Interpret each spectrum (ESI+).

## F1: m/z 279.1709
86.097 100% <C5H12N+>
120.081 86% <C8H10N+>
166.087 11% <C9H12NO2+>
279.171 6% <precursor>
121.084 6%
87.100 6%
Call: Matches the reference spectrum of H-Leu-Phe-OH. Formula C15H22N2O3, ion [M+H]+, structure CC(C)CC(N)C(=O)NC(Cc1ccccc1)C(=O)O. Could also be H-Phe-Leu-OH (CC(C)CC(NC(=O)C(N)Cc1ccccc1)C(=O)O). (Organic acids and derivatives > Carboxylic acids and derivatives). It comes off at 2.5 min.

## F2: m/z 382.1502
149.060 100% <C9H9O2+>
131.049 26% <C9H7O+>
299.092 25% <C17H15O5+ loss of CH9NO3>
147.044 21% <C9H7O2+>
123.044 18% <C7H7O2+>
189.055 15% <C11H9O3+>
193.050 13% <C10H9O4+>
257.081 11% <C15H13O4+>
150.063 10%
148.052 9%
139.039 7% <C7H7O3+>
165.055 6% <C9H9O3+>
293.081 5% <C18H13O4+ loss of H11NO4>
281.081 5% <C17H13O4+>
207.065 5% <C11H11O4+>
311.092 5% <C18H15O5+ loss of H9NO3>
191.118 5%
135.044 4% <C8H7O2+>
300.095 4%
Call: C18H24NO8+; most likely C18H20O8 as [M+NH4]+. No structure assigned. (p = 0.97). It comes off at 2.5 min.

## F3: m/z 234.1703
174.149 100% <C9H20NO2+ loss of C2H4O2>
156.139 87% <C9H18NO+ loss of C2H6O3>
234.170 78% <precursor>
216.160 38% <C11H22NO3+ loss of H2O>
217.107 28%
132.066 19% <C5H10NO3+>
173.081 18%
72.081 17% <C4H10N+>
95.086 15% <C7H11+>
155.070 14%
147.044 14%
175.087 12%
111.044 12% <C6H7O2+>
62.061 11% <C2H8NO+>
176.071 11%
93.070 11% <C7H9+>
70.066 10% <C4H8N+>
101.060 9% <C5H9O2+>
97.065 9% <C6H9O+>
116.071 9% <C5H10NO2+>
153.091 9% <C9H13O2+ loss of C2H11NO2>
188.128 9% <C9H18NO3+ loss of C2H6O>
199.097 8%
175.152 8%
100.076 7% <C5H10NO+>
121.065 7% <C8H9O+>
86.097 7% <C5H12N+>
81.070 7% <C6H9+>
217.123 7%
217.098 7%
67.055 6% <C5H7+>
157.142 6%
163.075 6%
79.054 6% <C6H7+>
107.086 6% <C8H11+>
139.076 6% <C8H11O2+ loss of C3H13NO2>
Call: Composition C11H24NO4+; not identified further. (p = 0.99). It comes off at 2.0 min.

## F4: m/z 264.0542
116.071 100%
120.081 87%
72.081 45%
149.060 30%
70.066 17%
130.087 10%
121.084 8%
117.074 7%
166.087 7% <C9H12NO2+ loss of H2O4S>
121.065 6% <C8H9O+>
107.049 5% <C7H7O+>
160.076 5%
Call: Composition C9H14NO6S+; not identified further. This ion alone may not settle the call. (p = 0.94). It comes off at 2.0 min.

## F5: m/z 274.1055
274.105 100% <precursor>
86.097 20% <C5H12N+>
132.102 11% <C6H14NO2+>
74.060 9% <C3H8NO+>
239.092 7%
165.055 4% <C9H9O3+>
123.044 3% <C7H7O2+>
116.071 3% <C5H10NO2+>
70.065 2% <C4H8N+>
144.066 2% <C6H10NO3+>
216.160 2%
151.075 2% <C9H11O2+>
121.065 2% <C8H9O+>
146.118 1%
107.086 1% <C8H11+>
182.118 1% <C10H16NO2+ loss of C3HNaO2>
69.070 1% <C5H9+>
221.154 1%
95.086 1% <C7H11+>
105.070 1% <C8H9+>
133.065 1% <C9H9O+>
93.070 1% <C7H9+>
195.092 1%
81.070 1% <C6H9+>
67.055 1% <C5H7+>
228.123 1%
240.095 1%
91.054 1% <C7H7+>
239.165 1%
85.065 1% <C5H9O+>
111.044 1% <C6H7O2+>
131.086 1% <C10H11+>
79.054 1% <C6H7+>
58.066 1% <C3H8N+>
72.081 1% <C4H10N+>
240.197 1%
Call: C13H17NNaO4+; most likely C13H17NO4 as [M+Na]+. No structure assigned. Likely class: Carboxylic acids and derivatives. This ion alone may not settle the call. (p = 0.91). It comes off at 2.1 min.

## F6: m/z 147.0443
147.044 100% <precursor>
119.049 89% <C8H7O+ loss of CO>
91.054 28% <C7H7+ loss of C2O2>
105.034 15% <C7H5O+ loss of C2H2O>
100.112 10%
123.965 9%
84.045 7%
84.081 7%
120.053 6%
101.115 4%
88.953 4%
130.086 4%
130.050 4%
Call: Composition C9H7O2+; not identified further. May be an in-source fragment. (p = 1.00). It comes off at 2.1 min.

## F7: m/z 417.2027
236.128 100% <C13H18NO3+>
253.155 64% <C13H21N2O3+>
72.081 57% <C4H10N+>
123.044 31% <C7H7O2+>
165.055 24% <C9H9O3+>
237.132 14%
417.202 13% <precursor>
254.159 8%
235.144 5% <C13H19N2O2+>
Call: C22H29N2O6+; most likely C22H28N2O6 as [M+H]+. No structure assigned. Likely class: Phenols. (p = 0.99). It comes off at 2.5 min.
Chance of each structure for C22H28N2O6 [M+H]+: O=C(CCc1ccc(O)c(O)c1)NCCCCNC(=O)CCc1ccc(O)c(O)c1 (in silico), p=20%; O=C(CCc1ccc(O)cc1O)NCCCCNC(=O)CCc1ccc(O)cc1O, p=4%; something else, p=76%

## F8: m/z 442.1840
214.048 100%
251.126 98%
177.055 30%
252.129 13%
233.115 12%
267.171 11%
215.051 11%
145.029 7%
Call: No annotation. It comes off at 2.3 min.

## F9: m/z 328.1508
282.145 100% <C13H20N3O4+ loss of CH2O2>
214.082 68% <C8H12N3O4+>
86.097 64% <C5H12N+>
172.072 47% <C6H10N3O3+>
70.066 45% <C4H8N+>
169.061 38% <C7H9N2O3+>
86.060 34% <C4H8NO+>
169.134 30% <C9H17N2O+>
183.113 30% <C9H15N2O2+>
240.135 30% <C11H18N3O3+ loss of C3H4O3>
215.139 27% <C10H19N2O3+>
135.117 27% <C10H15+>
87.044 25% <C4H7O2+>
141.066 23% <C6H9N2O2+>
222.161 23% <C12H20N3O+>
109.101 22% <C8H13+>
197.056 21% <C8H9N2O4+>
155.118 20% <C8H15N2O+>
99.055 20% <C4H7N2O+>
199.108 18% <C9H15N2O3+>
69.070 18% <C5H9+>
81.070 18% <C6H9+>
84.081 17% <C5H10N+>
213.149 17% <C12H21O3+>
123.044 17% <C7H7O2+>
85.029 16% <C4H5O2+>
197.129 16% <C10H17N2O2+>
205.086 16% <C12H13O3+>
107.086 16% <C8H11+>
127.050 15% <C5H7N2O2+>
72.081 15% <C4H10N+>
283.149 14%
282.181 14%
195.138 14% <C12H19O2+>
249.147 13% <C13H19N3O2+•>
95.086 13% <C7H11+>
Call: C14H22N3O6+; most likely C14H21N3O6 as [M+H]+. No structure assigned. (p = 0.77). It comes off at 2.5 min.

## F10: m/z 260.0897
188.071 100% <C11H10NO2+ loss of CH5NaO2>
260.089 66% <precursor>
170.060 49% <C11H8NO+ loss of CH7NaO3>
145.076 27%
152.071 11% <C8H10NO2+>
154.123 10%
84.081 8% <C5H10N+>
86.097 8% <C5H12N+>
189.074 6%
142.065 5% <C10H8N+>
74.024 5% <C2H4NO2+>
200.128 5%
132.081 4% <C9H10N+>
Call: C12H15NNaO4+; most likely C12H15NO4 as [M+Na]+. No structure assigned. This ion alone may not settle the call. (p = 0.91). It comes off at 1.8 min.

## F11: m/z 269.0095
189.052 100% <C9H10NaO3+ loss of SO3>
171.042 23% <C9H8NaO2+ loss of H2O4S>
191.071 11%
107.049 11% <C7H7O+>
190.056 10%
233.081 6%
269.009 6% <precursor>
205.097 5%
251.091 5%
84.081 4%
Call: C9H10NaO6S+; most likely C9H10O6S as [M+Na]+. No structure assigned. (p = 0.93). It comes off at 2.0 min.

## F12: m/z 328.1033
166.050 100% <C8H8NO3+>
100.076 23% <C5H10NO+>
70.066 19% <C4H8N+>
208.061 18% <C10H10NO4+>
85.029 16% <C4H5O2+>
116.071 11% <C5H10NO2+>
215.139 10%
86.097 9% <C5H12N+>
120.081 8% <C8H10N+>
167.053 8%
97.029 6% <C5H5O2+>
229.155 6%
72.081 5% <C4H10N+>
198.087 5%
132.045 4% <C8H6NO+>
Call: C14H18NO8+; most likely C14H17NO8 as [M+H]+. No structure assigned. (p = 0.96). It comes off at 2.1 min.

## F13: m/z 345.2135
86.097 100% <C5H12N+>
116.071 84% <C5H10NO2+>
72.081 71% <C4H10N+>
186.124 68% <C8H16N3O2+>
201.123 53% <C9H17N2O3+>
188.092 49% <C8H14NO4+>
200.139 48% <C9H18N3O2+>
70.066 42% <C4H8N+>
187.108 40% <C8H15N2O3+>
149.060 35% <C9H9O2+>
85.029 29% <C4H5O2+>
84.081 27% <C5H10N+>
74.060 26% <C3H8NO+>
89.060 25% <C4H9O2+>
141.103 22% <C7H13N2O+>
142.086 21% <C7H12NO2+>
152.082 18% <C7H10N3O+>
110.071 18% <C5H8N3+>
132.102 17% <C6H14NO2+>
214.118 17% <C9H16N3O3+>
183.113 17% <C9H15N2O2+>
143.118 16% <C7H15N2O+>
133.086 16% <C6H13O3+>
155.118 15% <C8H15N2O+>
158.082 14% <C7H12NO3+>
163.076 14% <C10H11O2+>
105.034 14% <C7H5O+>
127.087 12% <C6H11N2O+>
164.079 12%
180.077 12% <C8H10N3O2+>
301.176 12% <C14H25N2O5+ loss of CH4N2>
123.044 11% <C7H7O2+>
169.097 10% <C8H13N2O2+>
88.039 10% <C3H6NO2+>
120.081 10% <C8H10N+>
228.134 10% <C10H18N3O3+>
Call: C15H29N4O5+; most likely C15H28N4O5 as [M+H]+. No structure assigned. (p = 0.94). It comes off at 2.0 min.

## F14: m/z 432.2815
89.060 100% <C4H9O2+>
133.086 61% <C6H13O3+>
72.081 32%
70.066 29%
86.097 24%
415.187 21%
177.112 12% <C8H17O4+>
397.177 12%
84.081 10%
116.071 7%
415.255 7% <C18H39O10+ loss of NH3>
87.044 6% <C4H7O2+>
416.189 6%
88.039 6%
85.029 5% <C4H5O2+>
81.070 4% <C6H9+>
234.113 4% <C13H16NO3+>
165.055 4% <C9H9O3+>
97.029 4% <C5H5O2+>
Call: Composition C18H42NO10+; not identified further. Likely class: Organooxygen compounds. (p = 0.91). It comes off at 2.4 min.

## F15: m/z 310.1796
137.060 100% <C8H9O2+>
85.029 85% <C4H5O2+>
115.087 79% <C5H11N2O+>
293.150 64%
98.060 32% <C5H8NO+>
72.081 23% <C4H10N+>
149.060 22% <C9H9O2+>
128.071 15% <C6H10NO2+>
294.153 12%
60.081 11% <C3H10N+>
70.066 10% <C4H8N+>
105.070 10% <C8H9+>
179.070 10%
84.081 8% <C5H10N+>
138.063 7%
264.171 7%
120.081 7% <C8H10N+>
136.039 7% <C7H6NO2+>
211.133 7%
121.065 7% <C8H9O+>
251.092 6%
116.071 6% <C5H10NO2+>
86.097 5% <C5H12N+>
116.090 5%
211.108 5%
135.055 4% <C7H7N2O+>
55.055 4% <C4H7+>
144.102 4% <C7H14NO2+>
Call: Best formula C12H27N3O4S as [M+H]+; not identified further. It comes off at 2.2 min.

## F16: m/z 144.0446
116.050 100% <C8H6N+ loss of CO>
144.045 29% <precursor>
84.960 18%
89.039 12% <C7H5+ loss of C2HNO>
100.112 11%
117.053 9%
Call: Composition C9H6NO+; not identified further. (p = 0.98). It comes off at 1.9 min.
Chance of each structure for C9H7NO2 [M+H-H2O]+: Indole-2-carboxylic acid, O=C(O)c1cc2ccccc2[nH]1, p=10%; 2-(Cyanomethyl)benzoic acid, N#CCc1ccccc1C(=O)O, p=3%; something else, p=87%

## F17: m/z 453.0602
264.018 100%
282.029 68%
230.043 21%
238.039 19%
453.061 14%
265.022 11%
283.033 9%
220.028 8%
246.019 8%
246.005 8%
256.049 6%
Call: No annotation. It comes off at 1.9 min.

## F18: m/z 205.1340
70.066 100% <C4H8N+>
123.081 13% <C8H11O+ loss of C4H6N2>
109.101 7% <C8H13+ loss of C4H4N2O>
169.086 7%
151.076 7%
109.065 6% <C7H9O+ loss of C5H8N2>
161.060 6%
173.117 5%
81.070 5% <C6H9+>
179.070 5%
177.102 4% <C10H13N2O+ loss of C2H4>
155.107 4%
Call: C12H17N2O+; most likely C12H16N2O as [M+H]+. No structure assigned. (p = 0.96). It comes off at 1.7 min.

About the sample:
Sample origin: Mus musculus
MS platform: Q Exactive
This injection: method: C18 positive mode DDA Q Exactive; material: feces
Dataset: Maternal Infant Mouse Antibiotics
Repository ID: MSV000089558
